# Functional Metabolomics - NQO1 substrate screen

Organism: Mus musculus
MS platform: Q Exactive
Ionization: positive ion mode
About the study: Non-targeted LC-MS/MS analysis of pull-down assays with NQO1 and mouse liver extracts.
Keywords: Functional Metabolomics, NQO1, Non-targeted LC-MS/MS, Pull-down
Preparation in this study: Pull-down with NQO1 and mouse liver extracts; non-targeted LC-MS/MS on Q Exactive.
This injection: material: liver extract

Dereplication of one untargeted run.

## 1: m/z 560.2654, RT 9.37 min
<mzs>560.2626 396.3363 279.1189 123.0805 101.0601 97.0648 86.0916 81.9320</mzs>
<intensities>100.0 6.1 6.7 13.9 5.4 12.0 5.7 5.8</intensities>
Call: No confident match or formula.

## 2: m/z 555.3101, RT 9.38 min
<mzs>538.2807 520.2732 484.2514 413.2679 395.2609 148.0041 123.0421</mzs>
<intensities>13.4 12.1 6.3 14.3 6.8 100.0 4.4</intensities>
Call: Unassigned.

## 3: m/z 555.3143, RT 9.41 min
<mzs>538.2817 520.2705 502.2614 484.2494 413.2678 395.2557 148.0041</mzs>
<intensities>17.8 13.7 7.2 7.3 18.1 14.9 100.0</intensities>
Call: No annotation.

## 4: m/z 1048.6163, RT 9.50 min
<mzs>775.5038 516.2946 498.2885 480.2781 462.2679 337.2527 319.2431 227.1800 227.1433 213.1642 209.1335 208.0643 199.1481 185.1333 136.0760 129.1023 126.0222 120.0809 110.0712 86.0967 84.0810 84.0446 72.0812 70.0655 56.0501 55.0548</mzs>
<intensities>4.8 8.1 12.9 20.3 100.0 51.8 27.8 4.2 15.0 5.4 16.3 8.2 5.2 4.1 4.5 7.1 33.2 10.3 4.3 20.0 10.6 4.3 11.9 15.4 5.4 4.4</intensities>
<label>"" "" "" "" "" "" "" "C17H23+" "C16H19O+" "C16H21+" "C16H17+" "C7H14NO4S+" "C15H19+" "C14H17+" "C8H10NO+" "C6H13N2O+" "C2H8NO3S+" "C8H10N+" "C5H8N3+" "C5H12N+" "C5H10N+" "C4H6NO+" "C4H10N+" "C4H8N+" "C3H6N+" "C4H7+"</label>
Call: Composition C52H94N3O14S2+; not identified further. Another ion of the same compound would help confirm this. (p = 0.94)

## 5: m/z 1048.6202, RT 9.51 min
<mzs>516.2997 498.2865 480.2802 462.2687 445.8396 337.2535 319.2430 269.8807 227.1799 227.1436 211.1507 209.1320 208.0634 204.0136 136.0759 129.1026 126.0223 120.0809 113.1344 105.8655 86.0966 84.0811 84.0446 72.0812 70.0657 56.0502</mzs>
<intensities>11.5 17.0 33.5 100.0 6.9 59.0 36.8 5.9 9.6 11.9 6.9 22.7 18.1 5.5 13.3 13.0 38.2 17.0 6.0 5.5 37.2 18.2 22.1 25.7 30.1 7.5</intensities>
<label>"" "" "" "" "" "" "" "" "C17H23+" "C16H19O+" "C13H23S+" "" "" "C6H6NO7+" "C8H10NO+" "C6H13N2O+" "C2H8NO3S+" "C8H10N+" "" "" "C5H12N+" "C5H10N+" "C4H6NO+" "C4H10N+" "C4H8N+" "C3H6N+"</label>
Call: Composition C52H94N3O14S2+; not identified further. Another ion of the same compound would help confirm this. (p = 0.96)

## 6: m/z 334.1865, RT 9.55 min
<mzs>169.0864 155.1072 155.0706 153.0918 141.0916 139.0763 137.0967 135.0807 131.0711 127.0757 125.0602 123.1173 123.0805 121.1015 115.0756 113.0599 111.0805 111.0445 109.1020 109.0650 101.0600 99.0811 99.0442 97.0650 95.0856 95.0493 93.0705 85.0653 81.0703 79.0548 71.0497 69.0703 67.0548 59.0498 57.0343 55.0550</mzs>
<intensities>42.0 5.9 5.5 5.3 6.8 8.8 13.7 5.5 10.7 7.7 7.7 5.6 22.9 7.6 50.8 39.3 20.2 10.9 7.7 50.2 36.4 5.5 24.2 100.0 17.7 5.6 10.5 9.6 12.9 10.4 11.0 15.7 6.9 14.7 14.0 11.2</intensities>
<label>"C9H13O3+" "C9H15O2+" "C8H11O3+" "C9H13O2+" "C8H13O2+" "C8H11O2+" "" "C9H11O+" "C6H11O3+" "C7H11O2+" "C7H9O2+" "C9H15+" "" "" "C6H11O2+" "C6H9O2+" "C7H11O+" "C6H7O2+" "C8H13+" "C7H9O+" "C5H9O2+" "C6H11O+" "C5H7O2+" "C6H9O+" "C7H11+" "C6H7O+" "C7H9+" "C5H9O+" "C6H9+" "C6H7+" "C4H7O+" "C5H9+" "C5H7+" "C3H7O+" "C3H5O+" "C4H7+"</label>
Call: Ion C15H28NO7+, likely [M+NH4]+ of C15H24O7; structure open. (p = 0.91)

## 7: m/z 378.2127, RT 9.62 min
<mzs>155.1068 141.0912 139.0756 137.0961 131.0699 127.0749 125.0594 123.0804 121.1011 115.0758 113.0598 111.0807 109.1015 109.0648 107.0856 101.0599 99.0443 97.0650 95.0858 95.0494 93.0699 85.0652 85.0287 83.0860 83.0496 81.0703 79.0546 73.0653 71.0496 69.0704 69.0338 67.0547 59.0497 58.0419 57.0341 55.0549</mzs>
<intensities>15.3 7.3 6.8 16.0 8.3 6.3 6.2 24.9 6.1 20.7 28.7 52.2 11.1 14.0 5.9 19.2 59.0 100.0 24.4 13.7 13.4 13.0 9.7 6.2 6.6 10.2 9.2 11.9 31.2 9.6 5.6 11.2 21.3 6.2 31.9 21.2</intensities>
<label>"C9H15O2+" "C8H13O2+" "C8H11O2+" "" "C6H11O3+" "C7H11O2+" "C7H9O2+" "" "" "C6H11O2+" "C6H9O2+" "C7H11O+" "C8H13+" "C7H9O+" "C8H11+" "C5H9O2+" "C5H7O2+" "C6H9O+" "C7H11+" "C6H7O+" "C7H9+" "C5H9O+" "C4H5O2+" "C6H11+" "C5H7O+" "C6H9+" "C6H7+" "C4H9O+" "C4H7O+" "C5H9+" "C4H5O+" "C5H7+" "C3H7O+" "" "C3H5O+" "C4H7+"</label>
Call: Composition C17H32NO8+; not identified further. (p = 0.91).
Structure candidates for C17H28O8 [M+NH4]+, most likely first: C(OCC(COCC1CO1)(COCC1CO1)COCC1CO1)C1CO1 0.23; something else 0.77

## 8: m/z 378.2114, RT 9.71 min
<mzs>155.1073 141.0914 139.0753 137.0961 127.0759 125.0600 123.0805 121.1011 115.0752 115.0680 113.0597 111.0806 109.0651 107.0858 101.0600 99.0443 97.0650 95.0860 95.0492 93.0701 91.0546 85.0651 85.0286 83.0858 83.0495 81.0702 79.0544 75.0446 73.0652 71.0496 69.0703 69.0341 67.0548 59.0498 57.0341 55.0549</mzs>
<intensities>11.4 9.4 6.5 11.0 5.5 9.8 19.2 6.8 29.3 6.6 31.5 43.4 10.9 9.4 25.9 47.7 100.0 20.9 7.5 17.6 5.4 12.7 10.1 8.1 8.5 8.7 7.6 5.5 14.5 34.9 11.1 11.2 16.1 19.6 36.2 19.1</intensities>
<label>"C9H15O2+" "C8H13O2+" "C8H11O2+" "" "C7H11O2+" "C7H9O2+" "" "" "C6H11O2+" "" "C6H9O2+" "C7H11O+" "C7H9O+" "C8H11+" "C5H9O2+" "C5H7O2+" "C6H9O+" "C7H11+" "C6H7O+" "C7H9+" "C7H7+" "C5H9O+" "C4H5O2+" "C6H11+" "C5H7O+" "C6H9+" "C6H7+" "C3H7O2+" "C4H9O+" "C4H7O+" "C5H9+" "C4H5O+" "C5H7+" "C3H7O+" "C3H5O+" "C4H7+"</label>
Call: Composition C17H32NO8+; not identified further. (p = 0.91).
Structure candidates for C17H28O8 [M+NH4]+, most likely first: C(OCC(COCC1CO1)(COCC1CO1)COCC1CO1)C1CO1 0.23; something else 0.77

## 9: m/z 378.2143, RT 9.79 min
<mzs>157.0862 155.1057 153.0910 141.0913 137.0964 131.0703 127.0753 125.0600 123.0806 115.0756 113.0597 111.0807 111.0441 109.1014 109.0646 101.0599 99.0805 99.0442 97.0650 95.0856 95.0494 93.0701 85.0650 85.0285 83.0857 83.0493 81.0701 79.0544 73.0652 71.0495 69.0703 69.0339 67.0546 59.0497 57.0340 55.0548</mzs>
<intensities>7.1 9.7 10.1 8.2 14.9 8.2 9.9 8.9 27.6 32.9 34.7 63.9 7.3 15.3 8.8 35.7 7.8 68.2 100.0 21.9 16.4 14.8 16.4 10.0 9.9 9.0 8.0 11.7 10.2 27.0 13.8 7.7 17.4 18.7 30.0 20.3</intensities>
<label>"C8H13O3+" "" "C9H13O2+" "C8H13O2+" "" "C6H11O3+" "C7H11O2+" "C7H9O2+" "" "C6H11O2+" "C6H9O2+" "C7H11O+" "C6H7O2+" "C8H13+" "C7H9O+" "C5H9O2+" "C6H11O+" "C5H7O2+" "C6H9O+" "C7H11+" "C6H7O+" "C7H9+" "C5H9O+" "C4H5O2+" "C6H11+" "C5H7O+" "C6H9+" "C6H7+" "C4H9O+" "C4H7O+" "C5H9+" "C4H5O+" "C5H7+" "C3H7O+" "C3H5O+" "C4H7+"</label>
Call: Composition C17H32NO8+; not identified further. (p = 0.95).
Structure candidates for C17H28O8 [M+NH4]+, most likely first: C(OCC(COCC1CO1)(COCC1CO1)COCC1CO1)C1CO1 0.13; something else 0.87

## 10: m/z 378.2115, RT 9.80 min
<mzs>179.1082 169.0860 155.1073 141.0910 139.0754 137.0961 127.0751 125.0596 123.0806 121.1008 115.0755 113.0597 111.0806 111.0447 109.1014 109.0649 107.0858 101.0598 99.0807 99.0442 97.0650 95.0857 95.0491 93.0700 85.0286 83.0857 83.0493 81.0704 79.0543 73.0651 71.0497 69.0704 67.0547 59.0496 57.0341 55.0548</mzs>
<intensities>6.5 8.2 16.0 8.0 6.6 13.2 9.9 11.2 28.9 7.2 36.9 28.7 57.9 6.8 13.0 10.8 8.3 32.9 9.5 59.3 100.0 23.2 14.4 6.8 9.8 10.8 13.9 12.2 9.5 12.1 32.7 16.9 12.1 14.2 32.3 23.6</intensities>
<label>"" "C9H13O3+" "C9H15O2+" "C8H13O2+" "C8H11O2+" "" "C7H11O2+" "C7H9O2+" "" "" "C6H11O2+" "C6H9O2+" "C7H11O+" "C6H7O2+" "C8H13+" "C7H9O+" "C8H11+" "C5H9O2+" "C6H11O+" "C5H7O2+" "C6H9O+" "C7H11+" "C6H7O+" "C7H9+" "C4H5O2+" "C6H11+" "C5H7O+" "C6H9+" "C6H7+" "C4H9O+" "C4H7O+" "C5H9+" "C5H7+" "C3H7O+" "C3H5O+" "C4H7+"</label>
Call: Composition C17H32NO8+; not identified further. (p = 0.95).
Structure candidates for C17H28O8 [M+NH4]+, most likely first: C(OCC(COCC1CO1)(COCC1CO1)COCC1CO1)C1CO1 0.13; something else 0.87

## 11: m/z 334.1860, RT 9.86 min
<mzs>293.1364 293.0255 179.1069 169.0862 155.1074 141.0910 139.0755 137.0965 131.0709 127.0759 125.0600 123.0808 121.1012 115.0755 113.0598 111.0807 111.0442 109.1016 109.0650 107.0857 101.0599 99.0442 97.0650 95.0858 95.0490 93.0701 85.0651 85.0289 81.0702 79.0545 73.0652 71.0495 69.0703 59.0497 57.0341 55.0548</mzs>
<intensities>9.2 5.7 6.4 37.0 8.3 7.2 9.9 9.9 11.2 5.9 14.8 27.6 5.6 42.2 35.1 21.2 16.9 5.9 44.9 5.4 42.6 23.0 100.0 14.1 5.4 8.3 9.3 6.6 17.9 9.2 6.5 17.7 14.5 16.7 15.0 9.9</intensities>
<label>"" "" "C11H15O2+" "C9H13O3+" "C9H15O2+" "C8H13O2+" "C8H11O2+" "" "C6H11O3+" "C7H11O2+" "C7H9O2+" "" "" "C6H11O2+" "C6H9O2+" "C7H11O+" "C6H7O2+" "C8H13+" "C7H9O+" "C8H11+" "C5H9O2+" "C5H7O2+" "C6H9O+" "C7H11+" "C6H7O+" "C7H9+" "C5H9O+" "C4H5O2+" "C6H9+" "C6H7+" "C4H9O+" "C4H7O+" "C5H9+" "C3H7O+" "C3H5O+" "C4H7+"</label>
Call: Ion C15H28NO7+, likely [M+NH4]+ of C15H24O7; structure open. (p = 0.91)

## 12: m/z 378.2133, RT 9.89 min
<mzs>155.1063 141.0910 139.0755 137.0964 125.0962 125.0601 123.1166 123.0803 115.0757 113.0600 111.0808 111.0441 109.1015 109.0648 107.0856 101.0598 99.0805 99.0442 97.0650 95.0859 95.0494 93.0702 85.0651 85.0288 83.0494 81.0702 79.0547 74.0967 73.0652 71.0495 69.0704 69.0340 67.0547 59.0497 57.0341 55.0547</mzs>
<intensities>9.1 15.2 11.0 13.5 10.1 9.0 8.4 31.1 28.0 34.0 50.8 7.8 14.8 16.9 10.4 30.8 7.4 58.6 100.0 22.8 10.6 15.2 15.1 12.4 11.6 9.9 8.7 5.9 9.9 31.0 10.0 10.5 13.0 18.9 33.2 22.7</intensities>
<label>"C9H15O2+" "C8H13O2+" "C8H11O2+" "" "C8H13O+" "C7H9O2+" "C9H15+" "" "C6H11O2+" "C6H9O2+" "C7H11O+" "C6H7O2+" "C8H13+" "C7H9O+" "C8H11+" "C5H9O2+" "C6H11O+" "C5H7O2+" "C6H9O+" "C7H11+" "C6H7O+" "C7H9+" "C5H9O+" "C4H5O2+" "C5H7O+" "C6H9+" "C6H7+" "" "C4H9O+" "C4H7O+" "C5H9+" "C4H5O+" "C5H7+" "C3H7O+" "C3H5O+" "C4H7+"</label>
Call: Composition C17H32NO8+; not identified further. (p = 0.91).
Structure candidates for C17H28O8 [M+NH4]+, most likely first: C(OCC(COCC1CO1)(COCC1CO1)COCC1CO1)C1CO1 0.23; something else 0.77
